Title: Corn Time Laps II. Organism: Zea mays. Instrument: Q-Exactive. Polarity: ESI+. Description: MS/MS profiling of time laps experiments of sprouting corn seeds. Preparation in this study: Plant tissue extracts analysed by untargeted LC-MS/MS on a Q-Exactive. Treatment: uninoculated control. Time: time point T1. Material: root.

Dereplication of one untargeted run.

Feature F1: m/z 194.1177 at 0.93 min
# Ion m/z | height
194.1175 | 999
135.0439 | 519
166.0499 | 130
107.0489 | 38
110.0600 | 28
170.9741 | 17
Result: The ion is C11H16NO2+. Estimated probability 0.99.
Fragment ions: 107.0489 C7H7O+; 110.0600 C6H8NO+; 135.0439 C8H7O2+; 194.1175 C11H16NO2+ precursor

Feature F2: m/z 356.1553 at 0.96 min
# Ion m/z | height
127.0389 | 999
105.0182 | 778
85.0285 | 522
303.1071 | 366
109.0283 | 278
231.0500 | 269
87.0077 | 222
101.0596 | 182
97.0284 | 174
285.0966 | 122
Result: C13H26NO10+; most likely C13H22O10 as [M+NH4]+. No structure assigned. Estimated probability 1.00.
Fragment ions: 85.0285 C4H5O2+; 87.0077 C3H3O3+; 97.0284 C5H5O2+; 101.0596 C5H9O2+; 105.0182 C3H5O4+; 109.0283 C6H5O2+; 127.0389 C6H7O3+; 285.0966 C13H17O7+; 303.1071 C13H19O8+

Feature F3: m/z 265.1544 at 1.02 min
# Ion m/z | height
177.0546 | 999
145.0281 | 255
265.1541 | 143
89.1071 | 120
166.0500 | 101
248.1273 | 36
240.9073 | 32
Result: Feruloylputrescine, COc1cc(C=CC(=O)NCCCCN)ccc1O; C14H20N2O3, [M+H]+. No standard was run. Estimated probability 0.97.
Ranked candidates for C14H20N2O3 [M+H]+: Feruloylputrescine, COc1cc(C=CC(=O)NCCCCN)ccc1O, p=0.97; none of these, p=0.03
Fragment ions: 89.1071 C4H13N2+ (piece *NCCCCN); 145.0281 C9H5O2+; 166.0500 C8H8NO3+; 177.0546 C10H9O3+ feruloyl acylium; 265.1541 C14H21N2O3+ precursor

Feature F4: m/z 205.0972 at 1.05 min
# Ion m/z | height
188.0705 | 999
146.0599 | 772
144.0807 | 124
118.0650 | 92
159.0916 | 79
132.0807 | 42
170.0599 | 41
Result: C11H12N2O2, seen as [M+H]+. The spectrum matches Tryptophan, C(=O)(O)C(N)Cc1c[nH]c2ccccc12 (MSI level 2). The isomer O=C(O)CNCc1c[nH]c2ccccc12 fits about as well.
Fragment ions: 118.0650 C8H8N+; 132.0807 C9H10N+; 144.0807 C10H10N+; 146.0599 C9H8NO+; 159.0916 C10H11N2+; 170.0599 C11H8NO+; 188.0705 C11H10NO2+

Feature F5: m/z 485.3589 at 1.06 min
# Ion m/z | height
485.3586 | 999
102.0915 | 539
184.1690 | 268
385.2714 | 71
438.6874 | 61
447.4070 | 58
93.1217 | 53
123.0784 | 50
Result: C26H49N2O6+; most likely C26H48N2O6 as [M+H]+. No structure assigned. Estimated probability 0.95.
Ranked candidates for C26H48N2O6 [M+H]+: CC1(C)CC(OC(=O)CCC(=O)OC2CC(C)(C)N(CCO)C(C)(C)C2)CC(C)(C)N1CCO, p=0.49; CCON1C(C)(C)CC(OC(=O)CCC(=O)OC2CC(C)(C)N(OCC)C(C)(C)C2)CC1(C)C, p=0.05; none of these, p=0.46
Fragment ions: 102.0915 C5H12NO+; 184.1690 C11H22NO+; 385.2714 C20H37N2O5+; 485.3586 C26H49N2O6+ precursor

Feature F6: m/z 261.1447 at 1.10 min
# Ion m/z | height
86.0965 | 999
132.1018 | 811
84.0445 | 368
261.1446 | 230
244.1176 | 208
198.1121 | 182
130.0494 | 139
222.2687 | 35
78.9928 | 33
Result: Neutral formula C11H20N2O5 ([M+H]+); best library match gamma-Glutamylleucine, SMILES CC(C)CC(N=C(O)CCC(N)C(=O)O)C(=O)O. A positional isomer or stereoisomer could give the same spectrum.
Fragment ions: 84.0445 C4H6NO+; 86.0965 C5H12N+; 130.0494 C5H8NO3+; 132.1018 C6H14NO2+; 198.1121 C10H16NO3+; 244.1176 C11H18NO5+; 261.1446 C11H21N2O5+ precursor

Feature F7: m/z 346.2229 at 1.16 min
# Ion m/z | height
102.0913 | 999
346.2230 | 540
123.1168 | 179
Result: C17H32NO6+; most likely C17H31NO6 as [M+H]+. No structure assigned. Estimated probability 0.99.
Ranked candidates for C17H31NO6 [M+H]+: CC1(C)CC(OC(=O)CCC(=O)OCCO)CC(C)(C)N1CCO (in silico), p=0.16; CC1(C)CC(OCCOC(=O)CCC(=O)O)CC(C)(C)N1CCO (in silico), p=0.05; none of these, p=0.79
Fragment ions: 102.0913 C5H12NO+; 123.1168 C9H15+; 346.2230 C17H32NO6+ precursor

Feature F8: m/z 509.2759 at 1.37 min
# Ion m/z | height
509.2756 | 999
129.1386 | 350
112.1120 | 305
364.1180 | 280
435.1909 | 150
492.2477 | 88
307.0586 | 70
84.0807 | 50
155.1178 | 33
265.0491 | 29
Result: C28H37N4O5+; most likely C28H36N4O5 as [M+H]+. No structure assigned. Estimated probability 0.98.
Fragment ions: 84.0807 C5H10N+; 112.1120 C7H14N+; 129.1386 C7H17N2+; 155.1178 C8H15N2O+; 265.0491 C16H9O4+; 364.1180 C21H18NO5+; 435.1909 C25H27N2O5+; 492.2477 C28H34N3O5+; 509.2756 C28H37N4O5+ precursor

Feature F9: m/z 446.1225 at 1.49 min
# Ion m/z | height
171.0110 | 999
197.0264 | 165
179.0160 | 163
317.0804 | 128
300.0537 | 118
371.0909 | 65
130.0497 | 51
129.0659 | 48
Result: C17H24N3O9S+; most likely C17H23N3O9S as [M+H]+. No structure assigned. Estimated probability 0.99.
Ranked candidates for C17H23N3O9S [M+H]+: COc1cc(O)cc(SCC(NC(=O)CCC(N)C(=O)O)C(=O)NCC(=O)O)c1O, p=0.07; Cc1c(O)cc(O)c(O)c1SCC(NC(=O)CCC(N)C(=O)O)C(=O)NCC(=O)O (in silico), p=0.04; Cc1cc(O)c(O)c(O)c1SCC(NC(=O)CCC(N)C(=O)O)C(=O)NCC(=O)O (in silico), p=0.04; Cc1c(SCC(NC(=O)CCC(N)C(=O)O)C(=O)NCC(=O)O)cc(O)c(O)c1O (in silico), p=0.03; none of these, p=0.82
Fragment ions: 129.0659 C5H9N2O2+; 130.0497 C5H8NO3+; 171.0110 C7H7O3S+; 179.0160 C9H7O2S+; 197.0264 C9H9O3S+; 300.0537 C12H14NO6S+; 317.0804 C12H17N2O6S+; 371.0909 C15H19N2O7S+

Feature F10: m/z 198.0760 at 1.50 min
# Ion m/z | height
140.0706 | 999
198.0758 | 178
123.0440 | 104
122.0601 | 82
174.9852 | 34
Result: C9H12NO4+; most likely C9H11NO4 as [M+H]+. No structure assigned. Estimated probability 1.00.
Ranked candidates for C9H11NO4 [M+H]+: 2-hydroxy-N-(2-hydroxy-4-methoxyphenyl)acetamide, COc1ccc(NC(=O)CO)c(O)c1, p=0.17; COc1ccc(O)c(NC(=O)CO)c1 (in silico), p=0.03; none of these, p=0.80
Fragment ions: 122.0601 C7H8NO+; 123.0440 C7H7O2+; 140.0706 C7H10NO2+; 198.0758 C9H12NO4+ precursor

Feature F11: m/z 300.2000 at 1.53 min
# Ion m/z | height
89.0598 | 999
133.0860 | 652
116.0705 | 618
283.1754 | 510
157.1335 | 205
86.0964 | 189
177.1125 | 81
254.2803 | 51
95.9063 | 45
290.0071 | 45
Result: The ion is C12H30NO7+. Estimated probability 1.00.
Fragment ions: 89.0598 C4H9O2+; 133.0860 C6H13O3+; 283.1754 C12H27O7+

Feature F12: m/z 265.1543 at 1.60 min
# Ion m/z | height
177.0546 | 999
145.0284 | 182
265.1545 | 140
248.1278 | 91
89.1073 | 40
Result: Feruloylputrescine, COc1cc(C=CC(=O)NCCCCN)ccc1O; C14H20N2O3, [M+H]+. No standard was run. Class: Cinnamic acids and derivatives. Estimated probability 0.99.
Ranked candidates for C14H20N2O3 [M+H]+: Feruloylputrescine, COc1cc(C=CC(=O)NCCCCN)ccc1O, p=0.99; none of these, p=0.01
Fragment ions: 145.0284 C9H5O2+; 177.0546 C10H9O3+ feruloyl acylium; 248.1278 C14H18NO3+; 265.1545 C14H21N2O3+ precursor

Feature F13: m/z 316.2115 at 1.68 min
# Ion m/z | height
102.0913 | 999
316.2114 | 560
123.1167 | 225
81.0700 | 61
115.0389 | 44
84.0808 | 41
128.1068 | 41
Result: C16H30NO5+; most likely C16H29NO5 as [M+H]+. No structure assigned. Estimated probability 0.91.
Ranked candidates for C16H29NO5 [M+H]+: COC(=O)CCC(=O)OCCN1C(C)(C)CC(O)CC1(C)C, p=0.11; CC1(C)CC(OC(=O)CCCC(=O)O)CC(C)(C)N1CCO (in silico), p=0.03; COC(=O)CCC(=O)OC1CC(C)(C)N(CCO)C(C)(C)C1 (in silico), p=0.03; none of these, p=0.83
Fragment ions: 81.0700 C6H9+; 84.0808 C5H10N+; 102.0913 C5H12NO+; 115.0389 C5H7O3+; 123.1167 C9H15+; 128.1068 C7H14NO+; 316.2114 C16H30NO5+ precursor

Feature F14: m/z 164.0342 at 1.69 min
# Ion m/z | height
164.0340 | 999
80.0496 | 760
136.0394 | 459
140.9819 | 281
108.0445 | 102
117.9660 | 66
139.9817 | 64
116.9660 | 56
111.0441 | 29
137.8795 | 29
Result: The ion is C8H6NO3+. Estimated probability 1.00.
Ranked candidates for C8H5NO3 [M+H]+: O=c1[nH]c2ccccc2oc1=O, p=0.15; O=C1Oc2ccccc2C1=NO (in silico), p=0.04; none of these, p=0.81
Fragment ions: 80.0496 C5H6N+; 108.0445 C6H6NO+; 136.0394 C7H6NO2+; 164.0340 C8H6NO3+ precursor

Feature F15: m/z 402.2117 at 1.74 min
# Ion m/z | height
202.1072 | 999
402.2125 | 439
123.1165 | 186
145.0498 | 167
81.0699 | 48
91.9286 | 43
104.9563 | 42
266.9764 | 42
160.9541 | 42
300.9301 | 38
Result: C19H32NO8+; most likely C19H31NO8 as [M+H]+. No structure assigned. Estimated probability 0.96.
Ranked candidates for C19H31NO8 [M+H]+: CC1(C)CC(OC(=O)CCC(=O)O)CC(C)(C)N1CCOC(=O)CCC(=O)O (in silico), p=0.22; none of these, p=0.78
Fragment ions: 81.0699 C6H9+; 123.1165 C9H15+; 145.0498 C6H9O4+; 202.1072 C9H16NO4+; 402.2125 C19H32NO8+ precursor

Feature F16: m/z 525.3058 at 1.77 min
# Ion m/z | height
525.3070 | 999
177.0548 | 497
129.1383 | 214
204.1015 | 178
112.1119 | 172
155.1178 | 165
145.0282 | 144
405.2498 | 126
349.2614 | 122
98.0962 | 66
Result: C29H41N4O5+; most likely C29H40N4O5 as [M+H]+. No structure assigned. Estimated probability 0.98.
Ranked candidates for C29H40N4O5 [M+H]+: COc1cc(C=CC(=O)N(CCCNCCCCNCCCN)C(=O)C=Cc2ccc(O)cc2)ccc1O, p=0.16; COc1cc(C=CC(=O)N2CCCCNCCCNC(c3ccc(O)cc3)CC(=O)NCCC2)ccc1O (in silico), p=0.09; none of these, p=0.75
Fragment ions: 98.0962 C6H12N+; 112.1119 C7H14N+; 129.1383 C7H17N2+; 145.0282 C9H5O2+; 155.1178 C8H15N2O+; 177.0548 C10H9O3+; 204.1015 C12H14NO2+; 405.2498 C21H33N4O4+; 525.3070 C29H41N4O5+ precursor

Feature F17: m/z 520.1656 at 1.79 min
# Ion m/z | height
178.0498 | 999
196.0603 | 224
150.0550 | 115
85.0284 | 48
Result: The ion is C21H30NO14+. Estimated probability 1.00.
Fragment ions: 85.0284 C4H5O2+; 150.0550 C8H8NO2+; 178.0498 C9H8NO3+; 196.0603 C9H10NO4+

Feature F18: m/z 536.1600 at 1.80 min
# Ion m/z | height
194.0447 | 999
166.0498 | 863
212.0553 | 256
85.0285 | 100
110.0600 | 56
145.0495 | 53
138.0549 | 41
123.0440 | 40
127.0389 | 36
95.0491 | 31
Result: The ion is C21H30NO15+. Estimated probability 1.00.
Fragment ions: 85.0285 C4H5O2+; 110.0600 C6H8NO+; 123.0440 C7H7O2+; 138.0549 C7H8NO2+; 145.0495 C6H9O4+; 166.0498 C8H8NO3+; 194.0447 C9H8NO4+; 212.0553 C9H10NO5+

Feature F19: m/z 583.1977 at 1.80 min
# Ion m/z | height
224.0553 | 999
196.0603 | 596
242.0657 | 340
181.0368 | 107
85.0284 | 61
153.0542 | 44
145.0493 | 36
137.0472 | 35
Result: C22H35N2O16+; most likely C22H31NO16 as [M+NH4]+. No structure assigned. Estimated probability 0.99.
Fragment ions: 85.0284 C4H5O2+; 153.0542 C8H9O3+; 181.0368 C8H7NO4+•; 196.0603 C9H10NO4+; 224.0553 C10H10NO5+; 242.0657 C10H12NO6+

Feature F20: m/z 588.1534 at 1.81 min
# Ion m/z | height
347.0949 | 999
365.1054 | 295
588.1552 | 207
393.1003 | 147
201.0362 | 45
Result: C22H31NNaO16+; most likely C22H31NO16 as [M+Na]+. No structure assigned. Estimated probability 0.94.
Fragment ions: 201.0362 C6H10NaO6+; 347.0949 C12H20NaO10+; 365.1054 C12H22NaO11+; 393.1003 C13H22NaO12+; 588.1552 C22H31NNaO16+ precursor

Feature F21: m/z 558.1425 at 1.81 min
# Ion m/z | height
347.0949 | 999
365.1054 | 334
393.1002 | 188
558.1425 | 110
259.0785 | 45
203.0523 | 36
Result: C21H29NNaO15+; most likely C21H29NO15 as [M+Na]+. No structure assigned. Estimated probability 0.97.
Ranked candidates for C21H29NO15 [M+Na]+: COc1ccc2c(c1)OC(OC1OC(COC3OC(CO)C(O)C(O)C3O)C(O)C(O)C1O)C(=O)N2O (in silico), p=0.07; COc1ccc2c(c1)OC(OC1OC(CO)C(OC3OC(CO)C(O)C(O)C3O)C(O)C1O)C(=O)N2O (in silico), p=0.05; none of these, p=0.88
Fragment ions: 259.0785 C9H16NaO7+; 347.0949 C12H20NaO10+; 365.1054 C12H22NaO11+; 393.1002 C13H22NaO12+; 558.1425 C21H29NNaO15+ precursor

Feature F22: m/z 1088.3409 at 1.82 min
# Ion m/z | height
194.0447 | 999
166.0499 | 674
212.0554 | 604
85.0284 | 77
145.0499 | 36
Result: C42H62N3O30+; most likely C21H29NO15 as [2M+NH4]+. No structure assigned. Another ion of the same compound would help confirm this. Estimated probability 0.93.
Fragment ions: 85.0284 C4H5O2+; 166.0499 C8H8NO3+; 194.0447 C9H8NO4+; 212.0554 C9H10NO5+

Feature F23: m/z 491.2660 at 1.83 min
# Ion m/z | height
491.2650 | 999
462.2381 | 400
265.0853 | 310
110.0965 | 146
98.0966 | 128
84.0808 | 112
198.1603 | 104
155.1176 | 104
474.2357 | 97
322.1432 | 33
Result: C28H35N4O4+; most likely C28H34N4O4 as [M+H]+. No structure assigned. Estimated probability 0.92.
Fragment ions: 84.0808 C5H10N+; 98.0966 C6H12N+; 110.0965 C7H12N+; 155.1176 C8H15N2O+; 198.1603 C10H20N3O+; 265.0853 C17H13O3+; 322.1432 C20H20NO3+; 462.2381 C27H32N3O4+; 491.2650 C28H35N4O4+ precursor

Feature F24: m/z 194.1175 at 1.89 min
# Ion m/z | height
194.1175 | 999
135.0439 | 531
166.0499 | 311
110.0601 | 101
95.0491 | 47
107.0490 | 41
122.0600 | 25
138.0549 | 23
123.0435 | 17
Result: The ion is C11H16NO2+. Estimated probability 0.99.
Ranked candidates: 2-phenyl-2-(propylamino)acetic acid, CCCNC(C(=O)O)c1ccccc1 as [M+H]+, p=0.15; (4-carboxyphenyl)methyl-trimethylazanium, C[N+](C)(C)Cc1ccc(C(=O)O)cc1 as [M]+, p=0.13; none of these, p=0.72
Fragment ions: 95.0491 C6H7O+; 107.0490 C7H7O+; 110.0601 C6H8NO+; 122.0600 C7H8NO+; 135.0439 C8H7O2+; 138.0549 C7H8NO2+; 194.1175 C11H16NO2+ precursor

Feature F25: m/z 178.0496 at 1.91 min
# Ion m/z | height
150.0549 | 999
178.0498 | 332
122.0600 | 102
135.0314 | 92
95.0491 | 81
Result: The ion is C9H8NO3+. Estimated probability 1.00.
Fragment ions: 95.0491 C6H7O+; 122.0600 C7H8NO+; 150.0549 C8H8NO2+; 178.0498 C9H8NO3+ precursor

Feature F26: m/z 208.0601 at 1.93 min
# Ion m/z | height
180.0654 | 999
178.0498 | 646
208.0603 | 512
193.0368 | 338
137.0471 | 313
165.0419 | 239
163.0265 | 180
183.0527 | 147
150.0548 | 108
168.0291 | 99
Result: The ion is C10H10NO4+. Estimated probability 1.00.
Fragment ions: 137.0471 C7H7NO2+•; 150.0548 C8H8NO2+; 163.0265 C8H5NO3+•; 165.0419 C8H7NO3+•; 168.0291 C7H6NO4+; 178.0498 C9H8NO3+; 180.0654 C9H10NO3+; 183.0527 C8H9NO4+•; 193.0368 C9H7NO4+•; 208.0603 C10H10NO4+ precursor

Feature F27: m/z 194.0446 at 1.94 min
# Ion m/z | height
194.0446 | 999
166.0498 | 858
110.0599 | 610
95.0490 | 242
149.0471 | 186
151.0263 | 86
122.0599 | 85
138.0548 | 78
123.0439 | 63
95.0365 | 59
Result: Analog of Coixol (COc1ccc2[nH]c(=O)oc2c1); mass difference +27.9949, +CO. So [M+H]+ of C9H7NO4. The formula is firmer than the structure.
Fragment ions: 95.0490 C6H7O+; 110.0599 C6H8NO+; 122.0599 C7H8NO+; 123.0439 C7H7O2+; 138.0548 C7H8NO2+; 151.0263 C7H5NO3+•; 166.0498 C8H8NO3+; 194.0446 C9H8NO4+ precursor

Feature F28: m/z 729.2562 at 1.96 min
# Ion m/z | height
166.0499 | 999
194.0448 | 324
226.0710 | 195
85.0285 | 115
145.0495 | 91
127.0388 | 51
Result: The ion is best explained as C28H45N2O20+.
Fragment ions: 85.0285 C4H5O2+; 127.0388 C6H7O3+; 145.0495 C6H9O4+; 166.0499 C8H8NO3+; 194.0448 C9H8NO4+; 226.0710 C10H12NO5+

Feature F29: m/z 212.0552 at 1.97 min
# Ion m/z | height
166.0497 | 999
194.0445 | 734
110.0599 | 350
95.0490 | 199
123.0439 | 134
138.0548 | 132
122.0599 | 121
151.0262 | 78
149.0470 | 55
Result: The ion is C9H10NO5+. Class: Benzoxazines. Estimated probability 1.00.
Fragment ions: 95.0490 C6H7O+; 110.0599 C6H8NO+; 122.0599 C7H8NO+; 123.0439 C7H7O2+; 138.0548 C7H8NO2+; 166.0497 C8H8NO3+; 194.0445 C9H8NO4+

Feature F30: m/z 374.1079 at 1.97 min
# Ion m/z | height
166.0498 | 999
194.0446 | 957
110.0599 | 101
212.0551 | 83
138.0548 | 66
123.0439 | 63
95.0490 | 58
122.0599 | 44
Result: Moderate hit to DIMBOA + O-Hex, COc1ccc2c(c1)OC(OC1OC(CO)C(O)C(O)C1O)C(=O)N2O; C15H19NO10 as [M+H]+. The formula is firmer than the structure.
Fragment ions: 95.0490 C6H7O+; 110.0599 C6H8NO+; 122.0599 C7H8NO+; 138.0548 C7H8NO2+; 166.0498 C8H8NO3+; 194.0446 C9H8NO4+; 212.0551 C9H10NO5+

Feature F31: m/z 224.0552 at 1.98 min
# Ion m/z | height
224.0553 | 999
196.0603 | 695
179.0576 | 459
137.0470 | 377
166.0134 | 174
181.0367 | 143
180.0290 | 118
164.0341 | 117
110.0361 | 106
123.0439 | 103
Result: The ion is C10H10NO5+. Estimated probability 1.00.
Fragment ions: 110.0361 C6H6O2+•; 123.0439 C7H7O2+; 137.0470 C7H7NO2+•; 164.0341 C8H6NO3+; 166.0134 C7H4NO4+; 179.0576 C9H9NO3+•; 180.0290 C8H6NO4+; 181.0367 C8H7NO4+•; 196.0603 C9H10NO4+; 224.0553 C10H10NO5+ precursor

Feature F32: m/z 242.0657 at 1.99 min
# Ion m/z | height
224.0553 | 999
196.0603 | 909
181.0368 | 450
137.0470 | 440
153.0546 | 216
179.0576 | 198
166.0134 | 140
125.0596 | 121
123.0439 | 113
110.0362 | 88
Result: The ion is C10H12NO6+. Estimated probability 1.00.
Fragment ions: 123.0439 C7H7O2+; 125.0596 C7H9O2+; 137.0470 C7H7NO2+•; 153.0546 C8H9O3+; 166.0134 C7H4NO4+; 179.0576 C9H9NO3+•; 181.0368 C8H7NO4+•; 196.0603 C9H10NO4+; 224.0553 C10H10NO5+

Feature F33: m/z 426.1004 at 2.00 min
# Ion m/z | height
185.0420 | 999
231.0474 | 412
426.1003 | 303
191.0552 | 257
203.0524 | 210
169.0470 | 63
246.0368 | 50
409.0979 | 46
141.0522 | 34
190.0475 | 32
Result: C16H21NNaO11+; most likely C16H21NO11 as [M+Na]+. No structure assigned. Estimated probability 0.96.
Ranked candidates for C16H21NO11 [M+Na]+: COc1ccc2c(c1OC)OC(OC1OC(CO)C(O)C(O)C1O)C(=O)N2O, p=0.46; COc1ccc2c(c1)OC(O)(C1(O)C(O)OC(CO)C(O)C1O)C(=O)N2OC, p=0.05; COc1cc2c(cc1OC)N(O)C(=O)C(OC1OC(CO)C(O)C(O)C1O)O2 (in silico), p=0.04; COc1c(CO)ccc2c1OC(OC1OC(CO)C(O)C(O)C1O)C(=O)N2O, p=0.04; none of these, p=0.41
Fragment ions: 169.0470 C6H10NaO4+; 185.0420 C6H10NaO5+; 191.0552 C7H11O6+; 203.0524 C6H12NaO6+; 231.0474 C7H12NaO7+; 246.0368 C10H9NNaO5+; 426.1003 C16H21NNaO11+ precursor

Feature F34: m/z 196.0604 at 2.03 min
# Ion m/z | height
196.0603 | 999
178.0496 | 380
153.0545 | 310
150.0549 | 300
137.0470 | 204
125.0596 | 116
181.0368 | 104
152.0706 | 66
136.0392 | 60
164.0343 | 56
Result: The ion is C9H10NO4+. Estimated probability 1.00.
Fragment ions: 125.0596 C7H9O2+; 136.0392 C7H6NO2+; 137.0470 C7H7NO2+•; 150.0549 C8H8NO2+; 152.0706 C8H10NO2+; 153.0545 C8H9O3+; 164.0343 C8H6NO3+; 178.0496 C9H8NO3+; 181.0368 C8H7NO4+•; 196.0603 C9H10NO4+ precursor

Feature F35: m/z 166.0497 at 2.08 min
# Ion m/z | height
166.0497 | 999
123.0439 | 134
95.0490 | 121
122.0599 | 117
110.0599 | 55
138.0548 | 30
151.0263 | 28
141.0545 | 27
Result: Formula C8H7NO3, ion [M+H]+. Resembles Coixol (COc1ccc2[nH]c(=O)oc2c1) but not peak for peak; possibly an isomer.
Fragment ions: 95.0490 C6H7O+; 110.0599 C6H8NO+; 122.0599 C7H8NO+; 123.0439 C7H7O2+; 138.0548 C7H8NO2+; 151.0263 C7H5NO3+•; 166.0497 C8H8NO3+ precursor

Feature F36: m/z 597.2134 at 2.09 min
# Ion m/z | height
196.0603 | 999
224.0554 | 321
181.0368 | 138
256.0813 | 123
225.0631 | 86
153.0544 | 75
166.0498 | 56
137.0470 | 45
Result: C23H37N2O16+; most likely C23H33NO16 as [M+NH4]+. No structure assigned. Estimated probability 0.98.
Fragment ions: 153.0544 C8H9O3+; 166.0498 C8H8NO3+; 181.0368 C8H7NO4+•; 196.0603 C9H10NO4+; 224.0554 C10H10NO5+; 256.0813 C11H14NO6+

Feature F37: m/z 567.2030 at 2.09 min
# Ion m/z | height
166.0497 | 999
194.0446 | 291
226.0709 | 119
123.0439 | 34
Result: C22H35N2O15+; most likely C22H31NO15 as [M+NH4]+. No structure assigned. Estimated probability 0.99.
Ranked candidates for C22H31NO15 [M+NH4]+: COc1ccc2c(c1)OC(OC1OC(CO)C(O)C(OC3OC(CO)C(O)C(O)C3O)C1O)C(=O)N2OC (in silico), p=0.07; COc1ccc2c(c1)OC(OC1OC(COC3OC(CO)C(O)C(O)C3O)C(O)C(O)C1O)C(=O)N2OC (in silico), p=0.05; COc1ccc2c(c1)OC(OC1OC(CO)C(OC3OC(CO)C(O)C(O)C3O)C(O)C1O)C(=O)N2OC (in silico), p=0.04; none of these, p=0.84
Fragment ions: 166.0497 C8H8NO3+; 194.0446 C9H8NO4+; 226.0709 C10H12NO5+

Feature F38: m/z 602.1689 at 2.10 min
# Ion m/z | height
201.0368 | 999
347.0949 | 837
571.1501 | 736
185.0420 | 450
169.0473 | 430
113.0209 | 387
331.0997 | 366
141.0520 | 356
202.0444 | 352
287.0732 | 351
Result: C23H33NNaO16+; most likely C23H33NO16 as [M+Na]+. No structure assigned. Another ion of the same compound would help confirm this. Estimated probability 0.92.
Fragment ions: 113.0209 C3H6NaO3+; 141.0520 C5H10NaO3+; 169.0473 C6H10NaO4+; 185.0420 C6H10NaO5+; 201.0368 C6H10NaO6+; 287.0732 C10H16NaO8+; 331.0997 C12H20NaO9+; 347.0949 C12H20NaO10+; 571.1501 C22H30NNaO15+•
